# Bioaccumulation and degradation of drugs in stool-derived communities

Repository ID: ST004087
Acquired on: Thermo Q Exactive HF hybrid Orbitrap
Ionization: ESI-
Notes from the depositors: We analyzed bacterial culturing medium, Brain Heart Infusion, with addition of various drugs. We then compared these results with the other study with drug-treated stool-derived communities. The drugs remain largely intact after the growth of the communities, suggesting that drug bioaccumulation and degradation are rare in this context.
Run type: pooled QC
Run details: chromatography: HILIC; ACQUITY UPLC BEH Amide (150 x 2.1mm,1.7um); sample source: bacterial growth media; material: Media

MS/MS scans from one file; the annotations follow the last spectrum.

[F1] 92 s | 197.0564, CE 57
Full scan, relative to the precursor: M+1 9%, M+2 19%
strong (>30%): 82.9600 125.0349 [C5H5N2O2-] 153.0659 [C7H9N2O2-] 197.0564 [C8H9N2O4- (precursor)]
medium (5-30%): 71.0129 [C3H3O2-] 82.0289 [C4H4NO-] 87.0079 [C3H3O3-] 98.0237 [C4H4NO2-] 109.0399 [C5H5N2O-] 125.0720 [C6H9N2O-] 137.0341 [C6H5N2O2-] 138.0428 141.1025 176.9970
[F2] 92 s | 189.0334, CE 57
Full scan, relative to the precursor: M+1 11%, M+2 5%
strong (>30%): 74.0239 [C2H4NO2-] 143.0460 [C5H7N2O3-] 155.0455 [C6H7N2O3-]
medium (5-30%): 74.9358 87.0079 [C3H3O3-] 99.0558 [C4H7N2O-] 100.9526 111.0562 [C5H7N2O-] 119.0537 140.0761 144.9585 189.0345 [C6H9N2O3S- (precursor)]
[F3] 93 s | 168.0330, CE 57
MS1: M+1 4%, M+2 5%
strong (>30%): 79.9564 96.9592 [HO4S-] 168.0329 [C4H10NO4S- (precursor)]
medium (5-30%): 95.9514
[F4] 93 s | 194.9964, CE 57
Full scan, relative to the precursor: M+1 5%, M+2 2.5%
strong (>30%): 80.9643 [HO3S-] 194.9964 [C5H7O6S- (precursor)]
weak (<5%): 79.9564 130.9923
[F5] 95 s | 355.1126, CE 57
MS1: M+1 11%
strong (>30%): 68.9948 [CF3-] 112.9846 [C2F3O2-]
medium (5-30%): 71.9805 121.8719 139.9381 152.9831 241.1188 252.9526 292.7661

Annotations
F1 (197.0564): Ion C8H9N2O4-, likely [M-H]- of C8H10N2O4; structure open.
Chance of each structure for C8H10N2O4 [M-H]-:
- 3-(6-methyl-2,4-dioxo-1H-pyrimidin-5-yl)propanoic acid, Cc1[nH]c(=O)[nH]c(=O)c1CCC(=O)O 0.12
- C=C1NC(=O)C(CCC(=O)O)NC1=O (in silico) 0.11
- Cc1nc(O)c(CCC(=O)O)c(=O)[nH]1 (in silico) 0.03
- CC=C1NC(=O)C(CC(=O)O)NC1=O (in silico) 0.03
- other 0.71
F2 (189.0334): Ion C6H9N2O3S-, likely [M-H]- of C6H10N2O3S; structure open. Likely class: Carboxylic acids and derivatives.
Chance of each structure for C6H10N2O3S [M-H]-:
- 2-[[(4R)-1,3-thiazolidine-4-carbonyl]amino]acetic acid, O=C(O)CNC(=O)C1CSCN1 (in silico) 0.23
- other 0.77
F3 (168.0330): The ion is C4H10NO4S-. Likely class: Organic sulfuric acids and derivatives. (p = 1.00)
F4 (194.9964): Ion C5H7O6S-, likely [M-H]- of C5H8O6S; structure open.
Chance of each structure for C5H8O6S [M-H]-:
- O=C(O)C(=O)CCCS(=O)(=O)O (in silico) 0.07
- 2-oxo-4-sulfopentanoic acid, CC(CC(=O)C(=O)O)S(=O)(=O)O 0.05
- COC(=O)C(=O)CCS(=O)(=O)O (in silico) 0.03
- other 0.85
F5 (355.1126): Ion C13H18F3N2O6-, likely [M+CF3COO]- of C11H18N2O4; structure open. Likely class: Carboxylic acids and derivatives. Another ion of the same compound would help confirm this.
